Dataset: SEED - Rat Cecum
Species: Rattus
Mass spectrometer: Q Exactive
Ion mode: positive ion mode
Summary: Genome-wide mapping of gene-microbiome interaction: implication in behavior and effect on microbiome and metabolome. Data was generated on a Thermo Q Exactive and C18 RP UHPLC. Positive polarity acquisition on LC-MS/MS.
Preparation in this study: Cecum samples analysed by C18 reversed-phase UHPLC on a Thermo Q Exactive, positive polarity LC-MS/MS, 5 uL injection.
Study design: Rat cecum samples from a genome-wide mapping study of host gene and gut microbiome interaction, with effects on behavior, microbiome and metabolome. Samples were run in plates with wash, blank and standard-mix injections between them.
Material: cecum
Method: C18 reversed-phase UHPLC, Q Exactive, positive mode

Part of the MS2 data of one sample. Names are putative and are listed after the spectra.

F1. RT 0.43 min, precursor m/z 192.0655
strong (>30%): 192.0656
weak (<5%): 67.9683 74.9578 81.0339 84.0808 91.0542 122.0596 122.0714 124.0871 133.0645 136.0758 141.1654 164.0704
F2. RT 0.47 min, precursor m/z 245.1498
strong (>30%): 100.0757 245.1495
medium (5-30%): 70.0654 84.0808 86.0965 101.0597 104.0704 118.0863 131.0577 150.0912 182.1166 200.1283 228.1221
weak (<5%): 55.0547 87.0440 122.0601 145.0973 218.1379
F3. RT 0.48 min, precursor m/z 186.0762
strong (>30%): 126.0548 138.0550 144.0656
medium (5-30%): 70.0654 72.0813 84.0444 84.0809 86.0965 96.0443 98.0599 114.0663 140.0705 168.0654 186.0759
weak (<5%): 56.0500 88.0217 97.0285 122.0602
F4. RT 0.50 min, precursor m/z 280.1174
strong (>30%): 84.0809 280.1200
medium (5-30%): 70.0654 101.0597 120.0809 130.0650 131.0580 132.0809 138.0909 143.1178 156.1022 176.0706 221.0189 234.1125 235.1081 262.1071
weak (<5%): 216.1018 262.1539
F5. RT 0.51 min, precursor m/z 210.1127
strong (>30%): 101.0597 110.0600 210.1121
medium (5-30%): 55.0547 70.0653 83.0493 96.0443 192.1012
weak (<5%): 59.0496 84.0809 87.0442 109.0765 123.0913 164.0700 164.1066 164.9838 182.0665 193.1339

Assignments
F1 (192.0655): Composition C10H10NO3+; not identified further. (p = 0.96).
Annotated peaks: 192.0656: precursor; 164.0704: C9H10NO2+; 136.0758: C8H10NO+; 133.0645: C9H9O+; 122.0596: C7H8NO+; 91.0542: C7H7+; 81.0339: C5H5O+
F2 (245.1498): Composition C11H21N2O4+; not identified further. Class: Carboxylic acids and derivatives.
Annotated peaks: 245.1495: precursor; 228.1221: C11H18NO4+; 218.1379: C10H20NO4+; 200.1283: C10H18NO3+; 182.1166: C10H16NO2+; 150.0912: C9H12NO+; 145.0973: C6H13N2O2+; 122.0601: C7H8NO+; 118.0863: C5H12NO2+; 104.0704: C4H10NO2+; 101.0597: C5H9O2+; 100.0757: C5H10NO+; 87.0440: C4H7O2+; 86.0965: C5H12N+; 84.0808: C5H10N+; 70.0654: C4H8N+; 55.0547: C4H7+
F3 (186.0762): Composition C8H12NO4+; not identified further.
Annotated peaks: 186.0759: precursor; 168.0654: C8H10NO3+; 144.0656: C6H10NO3+; 140.0705: C7H10NO2+; 138.0550: C7H8NO2+; 126.0548: C6H8NO2+; 122.0602: C7H8NO+; 98.0599: C5H8NO+; 97.0285: C5H5O2+; 96.0443: C5H6NO+; 86.0965: C5H12N+; 84.0809: C5H10N+; 84.0444: C4H6NO+; 72.0813: C4H10N+; 70.0654: C4H8N+; 56.0500: C3H6N+
F4 (280.1174): Composition C14H18NO5+; not identified further. (p = 0.93).
Annotated peaks: 280.1200: precursor; 262.1071: C14H16NO4+; 234.1125: C13H16NO3+; 216.1018: C13H14NO2+; 176.0706: C10H10NO2+; 156.1022: C8H14NO2+; 138.0909: C8H12NO+; 132.0809: C9H10N+; 130.0650: C9H8N+; 120.0809: C8H10N+; 101.0597: C5H9O2+; 84.0809: C5H10N+; 70.0654: C4H8N+
F5 (210.1127): Composition C11H16NO3+; not identified further.
Annotated peaks: 210.1121: precursor; 192.1012: C11H14NO2+; 110.0600: C6H8NO+; 101.0597: C5H9O2+; 96.0443: C5H6NO+; 87.0442: C4H7O2+; 83.0493: C5H7O+; 70.0653: C4H8N+; 55.0547: C4H7+
